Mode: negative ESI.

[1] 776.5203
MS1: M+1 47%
59.0131 → 14, 60.9318 → 14, 78.9581 → 25, 140.0115 → 15 = C2H7NO4P-, 168.0423 → 8, 196.0391 → 8 = C5H11NO5P-, 253.2176 → 73 = C16H29O2-, 255.2339 → 47 = C16H31O2-, 267.2362 → 7, 269.2496 → 100 = C17H33O2-, 283.2442 → 44 = C21H31-, 327.2334 → 80, 466.2919 → 6, 516.7263 → 6, 550.5844 → 6, 582.4705 → 6, 702.1340 → 8, 716.5223 → 6
ID: Level 3: PE 17:0_22:6 | C44H76NO8P | [M-H]-. Retention 603 s.

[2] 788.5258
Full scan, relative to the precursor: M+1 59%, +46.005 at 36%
58.9872 → 6, 59.0129 → 6, 60.9290 → 19, 66.9506 → 7, 78.9580 → 17, 140.0108 → 13, 191.9843 → 6, 196.0375 → 8, 279.2336 → 16 = C18H31O2-, 281.2496 → 100 = C18H33O2-, 281.9853 → 6, 283.2442 → 27 = C21H31-, 327.2324 → 45 = C15H36O5P-, 367.7860 → 8, 478.2996 → 9 = C30H40NO4-, 503.1320 → 7, 701.8056 → 14
ID: Level 3: PE 18:1_22:6 | C45H76NO8P | [M-H]-. Retention 605 s.

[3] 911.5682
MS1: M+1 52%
78.9583 → 65, 83.9003 → 14, 96.9690 → 22, 114.8433 → 14, 137.0982 → 15 = C9H13O-, 152.9955 → 58 = C3H6O5P-, 223.0026 → 14 = C6H8O7P-, 241.0121 → 100 = C6H10O8P-, 283.2652 → 100 = C18H35O2-, 303.2344 → 28 = C20H31O2-, 309.2817 → 53 = C20H37O2-, 329.2511 → 41 = C22H33O2-, 332.8887 → 14, 333.7245 → 12, 598.5369 → 15 = C40H70O3-•, 701.4390 → 24, 911.5631 → 59 = C49H84O13P- (precursor)
ID: PI 40:5, C49H85O13P, [M-H]-; phosphatidylinositol by its class-specific fragments. Retention 606 s.

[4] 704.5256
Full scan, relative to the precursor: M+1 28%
60.9330 → 4, 78.9582 → 5, 127.9813 → 1, 159.0095 → 1, 168.0434 → 6 = C4H11NO4P-, 224.0693 → 3, 227.2016 → 22 = C14H27O2-, 241.2176 → 100 = C15H29O2-, 255.2334 → 89 = C16H31O2-, 269.2493 → 12 = C17H33O2-, 480.3157 → 2, 702.4451 → 3, 704.5342 → 3 = C38H75NO8P- (precursor)
ID: C38H75NO8P-; most likely C38H76NO8P as [M-H]-. No structure assigned. Likely class: Glycerophospholipids. Estimated probability 0.99. Retention 606 s.
Structure candidates for C38H76NO8P [M-H]-, most likely first: PE-NMe2(16:0/15:0), CCCCCCCCCCCCCCCC(=O)OCC(COP(=O)(O)OCCN(C)C)OC(=O)CCCCCCCCCCCCCC, p=0.13; not listed, p=0.87

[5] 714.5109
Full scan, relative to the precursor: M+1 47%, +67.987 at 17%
57.0423 → 2, 60.9278 → 3, 60.9312 → 3, 78.9580 → 4, 89.0233 → 2, 140.0112 → 5, 142.8648 → 2, 196.0383 → 4, 253.2178 → 100 = C16H29O2-, 255.2341 → 10 = C16H31O2-, 279.2336 → 23 = C18H31O2-, 281.2494 → 66 = C18H33O2-, 281.2843 → 4, 320.7296 → 2, 371.7627 → 2, 701.3749 → 3, 701.5007 → 3, 714.5057 → 2 = C39H73NO8P- (precursor)
ID: [M-H]- of PE 16:1_18:1, C39H74NO8P (rule-based lipid annotation). Retention 606 s.

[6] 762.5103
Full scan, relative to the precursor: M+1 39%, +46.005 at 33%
60.9315 → 10, 60.9349 → 11, 61.9873 → 46, 78.9580 → 52, 140.0112 → 12 = C6H4O4-•, 145.1544 → 5, 153.1792 → 5, 168.0424 → 32, 196.0384 → 10 = C5H11NO5P-, 229.1962 → 9 = C17H25-, 255.2330 → 100 = C16H31O2-, 283.2430 → 26 = C21H31-, 323.8030 → 5, 327.2341 → 46 = C22H31O2-, 452.2786 → 10 = C21H43NO7P-, 701.5897 → 7, 701.7209 → 10, 702.5637 → 17
ID: PE 16:0_22:6, C43H74NO8P, [M-H]-; phosphatidylethanolamine by its class-specific fragments. Retention 608 s.

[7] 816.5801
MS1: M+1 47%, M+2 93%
57.0395 → 3, 61.9873 → 4, 78.9583 → 9, 158.1602 → 3, 168.0430 → 7 = C4H11NO4P-, 215.2708 → 33, 224.0700 → 4 = C7H15NO5P-, 257.0379 → 3, 267.2336 → 28 = C17H31O2-, 269.2494 → 72 = C17H33O2-, 279.2336 → 100 = C18H31O2-, 281.2494 → 39 = C18H33O2-, 321.8661 → 3, 756.5571 → 10 = C42H79NO8P- (loss of C2H4O2)
ID: [M+HCOO]- of PC 35:2, C43H82NO8P (rule-based lipid annotation). Retention 615 s.

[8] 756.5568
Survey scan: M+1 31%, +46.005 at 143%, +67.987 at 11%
60.9281 → 1, 60.9311 → 3, 78.9581 → 9, 168.0430 → 6 = C4H11NO4P-, 224.0702 → 6 = C7H15NO5P-, 241.2182 → 3, 253.2170 → 3, 255.2336 → 3, 267.2337 → 32 = C17H31O2-, 269.2494 → 67 = C17H33O2-, 279.2335 → 100 = C18H31O2-, 281.2493 → 35 = C18H33O2-, 295.2658 → 2, 301.7050 → 2, 494.3279 → 2, 540.9354 → 1, 674.3970 → 2, 756.5492 → 3 = C42H79NO8P- (precursor)
ID: C42H79NO8P-; most likely C42H80NO8P as [M-H]-. No structure assigned. Likely class: Glycerophospholipids. Estimated probability 0.98. Retention 615 s.

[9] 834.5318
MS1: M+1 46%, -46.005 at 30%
61.9872 → 3, 78.9581 → 38, 96.9689 → 7, 152.9954 → 51, 217.9592 → 12, 222.2753 → 2, 233.8230 → 2, 281.2495 → 8 = C18H33O2-, 283.2652 → 100 = C18H35O2-, 301.7048 → 3, 327.2339 → 8 = C22H31O2-, 349.2758 → 10 = C22H37O3-, 419.2583 → 18 = C21H40O6P-, 437.2688 → 8 = C21H42O7P-, 458.1831 → 3, 463.3791 → 3, 466.1553 → 3, 747.5007 → 5 = C43H72O8P- (loss of C3H5NO2)
ID: The ion is C46H77NO10P-. Likely class: Glycerophospholipids. Estimated probability 0.98. Retention 616 s.

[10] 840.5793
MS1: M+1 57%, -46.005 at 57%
60.9331 → 10, 78.9526 → 4, 78.9583 → 19, 152.9955 → 6 = C3H6O5P-, 168.0422 → 8, 269.2489 → 77 = C17H33O2-, 303.2337 → 100 = C20H31O2-, 303.2687 → 9, 327.2334 → 6, 702.8333 → 11, 780.5562 → 7 = C44H79NO8P- (loss of C2H4O2), 789.9114 → 6
ID: [M+HCOO]- of PC 17:0_20:4, C45H82NO8P (rule-based lipid annotation). Retention 619 s.

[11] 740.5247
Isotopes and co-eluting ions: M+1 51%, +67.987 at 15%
60.9345 → 9, 78.9580 → 11, 97.0202 → 3, 140.0113 → 14 = C6H4O4-•, 152.9957 → 4, 196.0367 → 8, 255.2333 → 35 = C16H31O2-, 277.2177 → 54 = C18H29O2-, 279.2334 → 100 = C18H31O2-, 279.2683 → 5, 281.2489 → 68 = C18H33O2-, 283.2643 → 26 = C18H35O2-, 288.2937 → 16, 305.2488 → 51 = C20H33O2-, 349.2762 → 14 = C22H37O3-, 701.0046 → 4, 720.0604 → 5
ID: PE 36:3, C41H76NO8P, [M-H]-; phosphatidylethanolamine by its class-specific fragments. Sum composition; the individual chains are not resolved. Retention 624 s.

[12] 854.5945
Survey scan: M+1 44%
60.9302 → 10, 78.9581 → 11, 154.1954 → 4, 168.0434 → 7 = C4H11NO4P-, 224.0692 → 7 = C7H15NO5P-, 255.2335 → 72 = C16H31O2-, 277.2195 → 11 = C18H29O2-, 279.2344 → 6 = C18H31O2-, 281.2500 → 8 = C18H33O2-, 283.2649 → 9 = C18H35O2-, 303.2355 → 14 = C20H31O2-, 305.2499 → 6 = C20H33O2-, 309.2816 → 8 = C20H37O2-, 331.2646 → 100 = C22H35O2-, 480.3085 → 5, 702.6696 → 9, 794.5773 → 11 = C45H81NO8P- (loss of C2H4O2)
ID: Head-group and chain ions give phosphatidylcholine: PC 16:0_22:4, C46H84NO8P, [M+HCOO]-. Retention 624 s.

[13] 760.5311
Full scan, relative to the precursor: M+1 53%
59.0128 → 17, 60.9291 → 6, 60.9319 → 10, 78.9581 → 23, 113.1084 → 5, 140.0109 → 18, 196.0378 → 17 = C5H11NO5P-, 229.1969 → 11 = C17H25-, 253.2540 → 11 = C17H33O-, 283.2438 → 55 = C21H31-, 293.9493 → 7, 315.7874 → 8, 327.2344 → 100 = C22H31O2-, 432.2885 → 12 = C22H43NO5P-, 450.3022 → 32, 701.5909 → 8
ID: C44H75NO7P-; most likely C44H76NO7P as [M-H]-. No structure assigned. Likely class: Glycerophospholipids. Estimated probability 0.98. Retention 627 s.

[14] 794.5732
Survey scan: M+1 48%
59.0128 → 5, 60.9328 → 6, 60.9358 → 3, 61.9874 → 8, 78.9579 → 14, 117.0324 → 3, 168.0432 → 11 = C4H11NO4P-, 224.0700 → 7 = C7H15NO5P-, 241.2164 → 5, 255.2333 → 80 = C16H31O2-, 255.2636 → 5, 281.2504 → 4, 283.2652 → 32 = C18H35O2-, 287.2759 → 5 = C21H35-, 288.2941 → 11, 303.2341 → 42 = C20H31O2-, 331.2648 → 100 = C22H35O2-, 480.3075 → 4
ID: C45H81NO8P-; most likely C45H82NO8P as [M-H]-. No structure assigned. Likely class: Glycerophospholipids. Estimated probability 0.97. Retention 628 s.
Structure candidates for C45H82NO8P [M-H]-, most likely first: PE-NMe2(16:0/22:4(7Z,10Z,13Z,16Z)), CCCCCC=CCC=CCC=CCC=CCCCCCC(=O)OC(COC(=O)CCCCCCCCCCCCCCC)COP(=O)(O)OCCN(C)C, p=0.17; PE-NMe2(22:4(7Z,10Z,13Z,16Z)/16:0), CCCCCC=CCC=CCC=CCC=CCCCCCC(=O)OCC(COP(=O)(O)OCCN(C)C)OC(=O)CCCCCCCCCCCCCCC, p=0.11; PE-NMe2(20:3(8Z,11Z,14Z)/18:1(9Z)), CCCCCC=CCC=CCC=CCCCCCCC(=O)OCC(COP(=O)(O)OCCN(C)C)OC(=O)CCCCCCCC=CCCCCCCCC, p=0.05; not listed, p=0.67

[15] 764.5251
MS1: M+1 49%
59.0128 → 9, 60.9324 → 8, 60.9353 → 15, 78.9580 → 18, 140.0114 → 17 = C6H4O4-•, 196.0385 → 16 = C5H11NO5P-, 241.2172 → 13 = C15H29O2-, 255.2335 → 100 = C16H31O2-, 257.2284 → 7 = C19H29-, 283.2645 → 36 = C18H35O2-, 285.2595 → 22 = C21H33-, 301.2189 → 29 = C20H29O2-, 301.7092 → 14, 303.2321 → 10, 329.2498 → 73 = C22H33O2-, 376.3552 → 7, 601.0443 → 7, 701.4531 → 10
ID: Level 3: PE 38:5 | C43H76NO8P | [M-H]-. Retention 629 s.

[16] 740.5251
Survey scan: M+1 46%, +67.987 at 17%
60.9400 → 8, 60.9431 → 4, 66.0758 → 3, 78.9580 → 19, 122.0010 → 3, 122.0119 → 3, 130.1584 → 3, 140.0111 → 7, 168.0426 → 4, 196.0389 → 4 = C5H11NO5P-, 241.2159 → 4, 277.2178 → 100 = C18H29O2-, 279.2337 → 31 = C18H31O2-, 281.2487 → 22 = C18H33O2-, 283.2650 → 47 = C18H35O2-, 288.2936 → 11, 353.1262 → 3, 711.2289 → 5
ID: [M-H]- of PE 36:3, C41H76NO8P (rule-based lipid annotation). Retention 636 s.

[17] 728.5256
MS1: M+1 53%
60.9423 → 5, 78.9582 → 6, 140.0110 → 6, 164.0350 → 2, 196.0378 → 3, 229.1188 → 2, 255.2328 → 4 = C16H31O2-, 265.2191 → 3, 267.2335 → 11 = C17H31O2-, 269.2487 → 36 = C17H33O2-, 279.2335 → 100 = C18H31O2-, 281.2489 → 33 = C18H33O2-, 282.2531 → 6, 283.2655 → 3, 397.3911 → 2, 466.7292 → 2, 711.6768 → 6, 711.8146 → 4
ID: Level 3: PE 17:0_18:2 | C40H76NO8P | [M-H]-. Retention 641 s.

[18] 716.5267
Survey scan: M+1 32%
60.9342 → 3, 60.9376 → 3, 78.9581 → 51, 140.0111 → 5, 168.0427 → 33 = C8H8O4-•, 169.0464 → 4, 188.0479 → 2, 196.0371 → 2, 241.2177 → 3, 253.2177 → 4, 255.2331 → 58 = C16H31O2-, 267.2341 → 8 = C17H31O2-, 269.2504 → 2, 281.2491 → 100 = C18H33O2-, 284.7245 → 2, 314.9892 → 2, 701.1738 → 3, 701.3043 → 2
ID: Level 3: PE 16:0_18:1 | C39H76NO8P | [M-H]-. Retention 648 s.

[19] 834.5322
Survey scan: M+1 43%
60.9366 → 7, 78.9582 → 27, 96.9687 → 4, 145.0793 → 3, 152.9953 → 53, 161.1408 → 2, 280.2414 → 3, 281.2464 → 3, 283.2651 → 100 = C18H35O2-, 303.2340 → 3, 327.2350 → 6 = C22H31O2-, 419.2574 → 15 = C21H40O6P-, 437.2699 → 9, 463.2242 → 3, 701.8860 → 3, 747.4939 → 4
ID: C46H77NO10P-; most likely C46H78NO10P as [M-H]-. No structure assigned. Likely class: Glycerophospholipids. Estimated probability 0.97. Retention 649 s.

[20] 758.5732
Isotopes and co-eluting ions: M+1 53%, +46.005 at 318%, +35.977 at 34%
60.9340 → 2, 78.9582 → 6, 152.9950 → 1, 168.0427 → 4, 224.0705 → 3, 241.2161 → 2, 255.2332 → 4 = C16H31O2-, 269.2492 → 68 = C17H33O2-, 281.2491 → 100 = C18H33O2-, 295.2637 → 1, 494.3260 → 1, 758.5685 → 1 = C42H81NO8P- (precursor)
ID: C42H81NO8P-; most likely C42H82NO8P as [M-H]-. No structure assigned. Likely class: Glycerophospholipids. Estimated probability 0.99. Retention 651 s.

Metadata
Organism: Danio rerio
Instrument: Thermo Q Exactive HF-X Orbitrap
Preparation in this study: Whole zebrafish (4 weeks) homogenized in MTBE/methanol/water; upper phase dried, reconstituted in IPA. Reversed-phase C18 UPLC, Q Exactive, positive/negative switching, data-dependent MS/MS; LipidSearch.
Study design: Lipidomics of skeletal muscle from zebrafish lacking Tango2, a gene mutated in human episodic rhabdomyolysis, compared with wild-type siblings. The study asks how Tango2 deficiency alters glycerolipid composition at the basal state.
Time: 4 weeks
Method: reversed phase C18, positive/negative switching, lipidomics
Material: muscle
Genotype: tango2 mutant
Project: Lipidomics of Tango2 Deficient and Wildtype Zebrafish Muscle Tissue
